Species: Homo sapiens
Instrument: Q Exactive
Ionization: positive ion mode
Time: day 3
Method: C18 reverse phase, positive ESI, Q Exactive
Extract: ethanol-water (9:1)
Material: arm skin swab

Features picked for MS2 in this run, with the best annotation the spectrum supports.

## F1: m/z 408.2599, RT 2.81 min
55.0547 16 C4H7+
67.0546 8 C5H7+
69.0702 9 C5H9+
79.0544 7 C6H7+
81.0701 8 C6H9+
83.0857 57 C6H11+
93.0700 11 C7H9+
97.1012 29 C7H13+
107.0855 15 C8H11+
111.0805 32 C7H11O+
125.0961 48 C8H13O+
129.0909 19 C7H13O2+
139.0753 8 C8H11O2+
143.1067 8 C8H15O2+
157.0861 16 C8H13O3+
171.1018 11 C9H15O3+
175.0966 33 C8H15O4+
189.1122 31 C9H17O4+
203.1276 22 C10H19O4+
213.1120 18 C11H17O4+
217.1434 24 C11H21O4+
227.1278 24
231.1225 25 C11H19O5+
245.1380 55 C12H21O5+
246.1416 7
355.2122 24 C19H31O6+
373.2223 100 C19H33O7+
374.2256 21
ID: Likely formula C19H34O8 ([M+NH4]+, ion C19H38NO8+).

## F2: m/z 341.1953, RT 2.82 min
69.0703 57 C5H9+
71.0495 58 C4H7O+
81.0701 81 C6H9+
93.0699 77 C7H9+
95.0492 70 C6H7O+
95.0856 73 C7H11+
97.0649 56 C6H9O+
97.1012 51 C7H13+
99.0441 90 C5H7O2+
107.0857 89 C8H11+
109.0648 66 C7H9O+
111.0804 61 C7H11O+
123.0805 63 C8H11O+
125.0961 85 C8H13O+
127.1117 53 C8H15O+
133.1012 50 C10H13+
135.0804 83 C9H11O+
137.0961 52 C9H13O+
139.0753 64 C8H11O2+
149.0962 53 C10H13O+
153.0911 96 C9H13O2+
155.1068 61 C9H15O2+
163.1118 63 C11H15O+
167.0701 62 C9H11O3+
289.1797 54
305.1741 100 C18H25O4+
307.1900 67
341.1938 94 C18H29O6+ precursor
ID: Composition C18H29O6+; not identified further.

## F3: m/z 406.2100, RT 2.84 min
67.0546 5 C5H7+
79.0544 7 C6H7+
91.0542 9 C7H7+
93.0699 6 C7H9+
95.0492 20 C6H7O+
105.0699 14 C8H9+
107.0855 32 C8H11+
121.1013 5 C9H13+
131.0855 97 C10H11+
132.0889 11
149.0962 100 C10H13O+
150.0995 11
209.1172 14 C12H17O3+
269.1381 20 C14H21O5+
ID: Likely formula C18H28O9 ([M+NH4]+, ion C18H32NO9+).

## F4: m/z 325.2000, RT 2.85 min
81.0701 47 C6H9+
83.0492 25 C5H7O+
84.9598 82
93.0699 44 C7H9+
95.0855 49 C7H11+
97.0648 43 C6H9O+
99.0441 40 C5H7O2+
107.0855 40 C8H11+
109.0648 40 C7H9O+
109.1012 31 C8H13+
119.0855 26 C9H11+
121.0648 47 C8H9O+
121.1012 25 C9H13+
123.0803 47 C8H11O+
125.0961 31 C8H13O+
133.1011 25 C10H13+
135.0803 34 C9H11O+
137.0961 38 C9H13O+
139.0753 29 C8H11O2+
149.0962 26 C10H13O+
153.0911 27 C9H13O2+
163.1116 27 C11H15O+
165.0911 26 C10H13O2+
271.1691 28 C18H23O2+
289.1793 100 C18H25O3+
302.0364 54
307.1897 54 C18H27O4+
325.1988 65 C18H29O5+ precursor
ID: Composition C18H29O5+; not identified further.
Structure candidates, most likely first: CCC1OC1CC1OC12CC21OC1CCCCCCCC(=O)O as [M+H]+, p=0.04; Hymeglusin, CC(=CC(=O)O)C=C(C)CC(C)CCCCC1OC(=O)C1CO as [M+H]+, p=0.04; CCC=CCC1OC(C(O)C=CC(O)CCCCC(=O)O)CC1O as [M+H-H2O]+, p=0.03; other, p=0.89

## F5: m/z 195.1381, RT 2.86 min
55.0548 14 C4H7+
67.0546 58 C5H7+
69.0702 22 C5H9+
79.0544 32 C6H7+
81.0701 100 C6H9+
83.0857 18 C6H11+
89.0597 24
91.0543 34 C7H7+
93.0699 70 C7H9+
95.0856 37 C7H11+
105.0699 15 C8H9+
107.0855 37 C8H11+
109.0648 17 C7H9O+
113.9637 16
117.0700 14 C9H9+
121.1012 17 C9H13+
131.0855 19 C10H11+
133.1011 36 C10H13+
134.1045 17
135.0805 14 C9H11O+
135.1168 55 C10H15+
136.1202 44
137.0962 15 C9H13O+
149.1325 32 C11H17+
159.1170 29 C12H15+
176.1516 23
177.1274 21 C12H17O+
195.1378 37 C12H19O2+ precursor
ID: Composition C12H19O2+; not identified further.

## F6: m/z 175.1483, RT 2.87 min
55.0548 5 C4H7+
56.9653 6
67.0546 4 C5H7+
69.0703 10 C5H9+
81.0700 18 C6H9+
83.0858 7 C6H11+
87.0442 6
91.0543 8 C7H7+
93.0699 7 C7H9+
95.0855 14 C7H11+
105.0699 20 C8H9+
107.0857 7 C8H11+
117.0385 5
119.0856 52 C9H11+
120.0885 5
125.0024 4
131.0855 3 C10H11+
133.1012 58 C10H13+
134.1045 6
143.0723 4
147.1167 11 C11H15+
152.0777 3
175.1482 100 C13H19+ precursor
ID: Composition C13H19+; not identified further.

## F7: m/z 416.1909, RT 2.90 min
89.0598 23 C4H9O2+
99.0441 7 C5H7O2+
105.0335 8 C7H5O+
145.0496 5 C6H9O4+
149.0598 100 C9H9O2+
150.0631 10
189.0757 6 C8H13O5+
193.0859 10 C11H13O3+
233.1018 7 C10H17O6+
ID: Likely formula C19H26O9 ([M+NH4]+, ion C19H30NO9+). Likely class: Benzene and substituted derivatives.
Structure candidates for C19H26O9 [M+NH4]+, most likely first: O=C(CCC(=O)OCCOCCOC(=O)c1ccccc1)OCCOCCO (in silico), p=0.21; other, p=0.79

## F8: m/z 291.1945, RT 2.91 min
55.0548 17 C4H7+
67.0547 20 C5H7+
81.0700 30 C6H9+
85.0650 22 C5H9O+
93.0699 25 C7H9+
95.0856 26 C7H11+
97.1013 29 C7H13+
99.0807 18 C6H11O+
105.0700 19 C8H9+
107.0856 39 C8H11+
109.0649 20 C7H9O+
109.1012 23 C8H13+
119.0855 26 C9H11+
121.1011 18 C9H13+
123.0805 20 C8H11O+
125.0961 51 C8H13O+
133.1013 19 C10H13+
135.0803 31 C9H11O+
137.0961 21 C9H13O+
145.1013 21 C11H13+
147.0804 17 C10H11O+
149.0962 20 C10H13O+
161.0961 20 C11H13O+
163.1119 20 C11H15O+
189.1122 52
273.1863 59 C18H25O2+
274.1855 17
291.1950 100 C18H27O3+ precursor
ID: Composition C18H27O3+; not identified further.

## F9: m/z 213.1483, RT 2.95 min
55.0547 11 C4H7+
67.0546 64 C5H7+
69.0702 20 C5H9+
71.0494 6 C4H7O+
79.0544 25 C6H7+
81.0700 100 C6H9+
82.0733 7
83.0493 7 C5H7O+
83.0857 27 C6H11+
85.0649 7 C5H9O+
91.0542 16 C7H7+
93.0699 64 C7H9+
95.0855 28 C7H11+
97.0648 15 C6H9O+
105.0699 6 C8H9+
107.0855 36 C8H11+
111.0804 11 C7H11O+
117.0698 13 C9H9+
121.1012 20 C9H13+
123.1167 7 C9H15+
131.0855 13 C10H11+
133.1011 26 C10H13+
135.1167 26 C10H15+
149.1325 53 C11H17+
150.1358 7
159.1169 26 C12H15+
177.1274 10 C12H17O+
195.1379 13 C12H19O2+
ID: Composition C12H21O3+; not identified further.

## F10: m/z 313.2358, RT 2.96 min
55.0547 27 C4H7+
67.0546 69 C5H7+
69.0702 37 C5H9+
71.0858 34 C5H11+
79.0544 28 C6H7+
81.0700 79 C6H9+
83.0857 44 C6H11+
93.0699 56 C7H9+
95.0855 51 C7H11+
97.0648 25 C6H9O+
97.1012 30 C7H13+
99.0804 31 C6H11O+
107.0855 42 C8H11+
109.1012 57 C8H13+
111.0804 38 C7H11O+
119.0855 26 C9H11+
121.1012 41 C9H13+
125.0961 29 C8H13O+
133.1012 33 C10H13+
135.1167 38 C10H15+
139.1117 35 C9H15O+
147.1168 38 C11H15+
149.1325 45 C11H17+
151.1117 29 C10H15O+
165.1274 31 C11H17O+
173.1171 26
277.2157 100 C18H29O2+
295.2260 47 C18H31O3+
ID: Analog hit: FA 18:2;O3 | [M+H-H2O]+ | delta +2.0157 | +H2. (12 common, 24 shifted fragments) Ion formula C18H33O4+. Most simply two more hydrogens (a reduced form), position undetermined. Treat the relationship as a lead only.

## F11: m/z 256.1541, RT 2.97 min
59.0496 6 C3H7O+
105.0335 44 C7H5O+
163.0754 100 C10H11O2+
164.0787 13
ID: Likely formula C13H18O4 ([M+NH4]+, ion C13H22NO4+). Likely class: Benzene and substituted derivatives.
Structure candidates for C13H18O4 [M+NH4]+, most likely first: 1-(1-hydroxypropan-2-yloxy)propan-2-yl benzoate, CC(CO)OCC(C)OC(=O)c1ccccc1, p=0.13; 1-(2-hydroxypropoxy)propan-2-yl benzoate, CC(O)COCC(C)OC(=O)c1ccccc1, p=0.10; 2-(2-hydroxypropoxy)propyl benzoate, CC(O)COC(C)COC(=O)c1ccccc1, p=0.08; 2-(1-hydroxypropan-2-yloxy)propyl benzoate, CC(CO)OC(C)COC(=O)c1ccccc1, p=0.05; other, p=0.64

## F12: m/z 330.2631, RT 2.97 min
67.0546 51 C5H7+
69.0702 18 C5H9+
71.0858 21 C5H11+
79.0544 18 C6H7+
81.0700 59 C6H9+
83.0856 30 C6H11+
93.0699 36 C7H9+
95.0855 45 C7H11+
97.1012 25 C7H13+
99.0804 28 C6H11O+
107.0855 33 C8H11+
109.1012 67 C8H13+
111.0804 21 C7H11O+
119.0855 19 C9H11+
121.1011 33 C9H13+
125.0961 34 C8H13O+
133.1011 27 C10H13+
135.1167 28 C10H15+
139.1117 18 C9H15O+
147.1168 19 C11H15+
149.1325 38 C11H17+
151.1117 20 C10H15O+
155.1066 44 C9H15O2+
173.1173 100 C9H17O3+
189.1121 25 C9H17O4+
195.1378 45
277.2155 88 C18H29O2+
295.2255 47 C18H31O3+
ID: Likely formula C18H32O4 ([M+NH4]+, ion C18H36NO4+).

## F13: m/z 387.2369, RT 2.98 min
55.0547 39 C4H7+
67.0546 21 C5H7+
69.0338 8 C4H5O+
69.0702 12 C5H9+
79.0544 25 C6H7+
81.0701 22 C6H9+
83.0857 35 C6H11+
93.0699 10 C7H9+
95.0855 10 C7H11+
97.1012 92 C7H13+
98.1046 8
107.0855 32 C8H11+
109.1013 14 C8H13+
121.1012 6 C9H13+
125.0961 100 C8H13O+
126.0995 8
135.0805 8 C9H11O+
143.1067 13 C8H15O2+
153.0911 9 C9H13O2+
171.1016 15 C9H15O3+
183.1016 7 C10H15O3+
189.1121 58 C9H17O4+
190.1156 6
199.1325 8 C11H19O3+
227.1280 13 C12H19O4+
245.1382 6 C12H21O5+
277.2156 8 C18H29O2+
387.2377 32 C20H35O7+ precursor
ID: Composition C20H35O7+; not identified further.

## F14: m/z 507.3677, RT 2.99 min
67.0546 70 C5H7+
69.0702 41 C5H9+
79.0544 39 C6H7+
81.0701 100 C6H9+
83.0856 52 C6H11+
93.0699 74 C7H9+
95.0855 64 C7H11+
97.1013 59 C7H13+
105.0700 44 C8H9+
107.0857 60 C8H11+
109.1011 41 C8H13+
119.0858 45 C9H11+
121.1012 55 C9H13+
125.0961 78 C8H13O+
131.0856 49 C10H11+
133.1011 36 C10H13+
139.1116 51 C9H15O+
145.1012 42 C11H13+
149.0963 37 C10H13O+
151.1120 36 C10H15O+
163.1116 47 C11H15O+
189.1122 54 C9H17O4+
191.1062 52 C12H15O2+
227.1278 70 C12H19O4+
245.1376 44 C12H21O5+
251.1260 46
277.2159 99 C18H29O2+
295.2264 46 C18H31O3+
ID: Composition C30H51O6+; not identified further.

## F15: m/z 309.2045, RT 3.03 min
57.0340 29 C3H5O+
67.0546 27 C5H7+
71.0859 26
79.0545 24 C6H7+
81.0701 52 C6H9+
83.0857 23 C6H11+
93.0699 45 C7H9+
95.0856 39 C7H11+
97.1012 37 C7H13+
99.0441 32 C5H7O2+
99.0805 34 C6H11O+
107.0856 36 C8H11+
109.1012 40 C8H13+
119.0856 31 C9H11+
121.1012 29 C9H13+
123.0804 72 C8H11O+
125.0961 57 C8H13O+
127.1117 28
133.1012 22 C10H13+
135.0804 29 C9H11O+
137.0960 27 C9H13O+
147.1168 25 C11H15+
163.1119 24 C11H15O+
189.1121 26
205.1221 23
273.1850 53
291.1945 100 C18H27O3+
309.2037 83 C18H29O4+ precursor
ID: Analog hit: FA 18:3;O2 | [M+H-H2O]+ | delta +15.9949 | +O. (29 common, 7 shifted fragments) That gives C18H29O4+. Most simply an extra oxygen (hydroxylated or oxidized form), position undetermined. The formula is firmer than the structure.

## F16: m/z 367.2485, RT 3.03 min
67.0547 19 C5H7+
71.0859 27
79.0544 18 C6H7+
81.0701 27 C6H9+
91.0543 17 C7H7+
93.0700 26 C7H9+
95.0492 20 C6H7O+
95.0856 29 C7H11+
97.1012 17 C7H13+
99.0805 26
101.0598 48
105.0699 18 C8H9+
107.0855 32 C8H11+
109.1013 25 C8H13+
119.0856 20 C9H11+
121.1012 16 C9H13+
123.0805 23 C8H11O+
125.0961 23 C8H13O+
133.1012 24 C10H13+
149.0600 21
149.0961 25 C10H13O+
151.1117 25 C10H15O+
163.1119 22 C11H15O+
177.1275 23 C12H17O+
275.2002 100 C18H27O2+
276.2040 20
293.2106 30 C18H29O3+
367.2492 38 C21H35O5+ precursor
ID: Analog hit: FA 18:2;O3 | [M+H-H2O]+ | delta +56.0262 | +C3H4O. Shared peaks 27, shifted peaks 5. Ion formula C21H35O5+. The scaffold is a hypothesis.

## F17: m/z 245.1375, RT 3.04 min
55.0547 25 C4H7+
57.0340 24 C3H5O+
67.0546 15 C5H7+
69.0703 8 C5H9+
71.0495 30 C4H7O+
79.0544 8 C6H7+
81.0701 13 C6H9+
83.0493 13 C5H7O+
83.0857 24 C6H11+
93.0699 9 C7H9+
95.0856 13 C7H11+
97.1013 82 C7H13+
99.0441 16 C5H7O2+
99.0804 11 C6H11O+
105.0335 8 C7H5O+
107.0856 30 C8H11+
109.1013 14 C8H13+
125.0962 100 C8H13O+
126.0993 10
135.0803 9 C9H11O+
149.1326 15 C11H17+
167.1431 49 C11H19O+
171.1017 19 C9H15O3+
185.1537 9
189.1122 78 C9H17O4+
190.1154 8
227.1276 11 C12H19O4+
245.1381 64 C12H21O5+ precursor
ID: Composition C12H21O5+; not identified further.

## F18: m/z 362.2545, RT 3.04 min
55.0548 21 C4H7+
67.0546 25 C5H7+
69.0702 20 C5H9+
79.0544 24 C6H7+
81.0701 45 C6H9+
83.0857 27 C6H11+
93.0700 32 C7H9+
95.0492 18 C6H7O+
95.0856 47 C7H11+
97.1013 36 C7H13+
99.0804 19 C6H11O+
105.0335 32 C7H5O+
105.0699 29 C8H9+
107.0856 39 C8H11+
109.1013 27 C8H13+
121.1012 30 C9H13+
123.0805 100 C8H11O+
125.0961 66 C8H13O+
139.1120 20 C9H15O+
141.0911 22 C8H13O2+
149.0598 44 C9H9O2+
155.1065 21 C9H15O2+
165.0912 22 C10H13O2+
183.1017 35 C10H15O3+
189.1124 26 C9H17O4+
209.1174 22
291.1951 58 C18H27O3+
309.2055 45 C18H29O4+
ID: Likely formula C18H32O6 ([M+NH4]+, ion C18H36NO6+).

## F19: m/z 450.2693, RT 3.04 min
55.0547 5 C4H7+
67.0546 4 C5H7+
83.0857 8 C6H11+
97.1012 30 C7H13+
107.0855 8 C8H11+
125.0961 51 C8H13O+
135.0804 5 C9H11O+
153.0910 5 C9H13O2+
171.1016 20 C9H15O3+
189.1121 52 C9H17O4+
190.1155 5
227.1280 77 C12H19O4+
228.1312 10
245.1382 100 C12H21O5+
246.1417 13
397.2217 11 C21H33O7+
415.2328 26 C21H35O8+
416.2360 7
ID: Best ion formula, uncertain: C21H40NO9+.

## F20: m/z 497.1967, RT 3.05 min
81.0700 6 C6H9+
91.0543 15 C7H7+
93.0699 9 C7H9+
95.0492 38 C6H7O+
95.0856 6 C7H11+
99.0440 7 C5H7O2+
105.0699 12 C8H9+
107.0854 6 C8H11+
117.0699 74 C9H9+
118.0733 7
119.0854 6 C9H11+
121.0648 8 C8H9O+
125.0960 9 C8H13O+
129.0699 11 C10H9+
131.0856 21 C10H11+
133.1012 23 C10H13+
157.1013 19 C12H13+
175.1118 38 C12H15O+
197.0934 8 C12H14NaO+
257.1147 15 C14H18NaO3+
259.0938 18 C13H16NaO4+
261.1100 10 C13H18NaO4+
317.1356 26 C16H22NaO5+
377.1573 48
378.1604 8
437.1781 59 C20H30NaO9+
438.1819 13
497.1988 100 C22H34NaO11+ precursor
ID: Likely formula C22H34O11 ([M+Na]+, ion C22H34NaO11+).

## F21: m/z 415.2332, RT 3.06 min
55.0547 20 C4H7+
67.0546 11 C5H7+
69.0338 6 C4H5O+
69.0702 6 C5H9+
79.0545 8 C6H7+
81.0701 9 C6H9+
83.0857 26 C6H11+
93.0699 8 C7H9+
95.0492 6 C6H7O+
97.1012 86 C7H13+
98.1046 6
107.0856 23 C8H11+
117.0698 9 C9H9+
125.0961 100 C8H13O+
126.0994 8
131.0855 5 C10H11+
135.0804 10 C9H11O+
143.1067 6 C8H15O2+
149.0599 12 C9H9O2+
150.0632 9
153.0911 9 C9H13O2+
171.1016 16 C9H15O3+
175.1117 7 C12H15O+
189.1122 65 C9H17O4+
190.1155 6
227.1280 39 C12H19O4+
397.2219 7 C21H33O7+
415.2331 33 C21H35O8+ precursor
ID: Composition C21H35O8+; not identified further.

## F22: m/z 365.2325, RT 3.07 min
55.0547 20 C4H7+
57.0340 19 C3H5O+
67.0546 28 C5H7+
79.0544 31 C6H7+
81.0701 42 C6H9+
91.0542 34 C7H7+
93.0699 25 C7H9+
95.0855 20 C7H11+
97.1012 26 C7H13+
105.0700 23 C8H9+
107.0855 37 C8H11+
109.1013 20 C8H13+
117.0699 22 C9H9+
119.0856 47 C9H11+
125.0961 34 C8H13O+
131.0856 40 C10H11+
135.0804 22 C9H11O+
143.0856 22 C11H11+
145.1012 41 C11H13+
147.0805 44 C10H11O+
149.0599 30 C9H9O2+
161.0964 19 C11H13O+
181.0494 27 C9H9O4+
189.1122 19 C9H17O4+
273.1847 100 C18H25O2+
274.1881 22
347.2218 27 C21H31O4+
365.2324 28 C21H33O5+ precursor
ID: Composition C21H33O5+; not identified further.
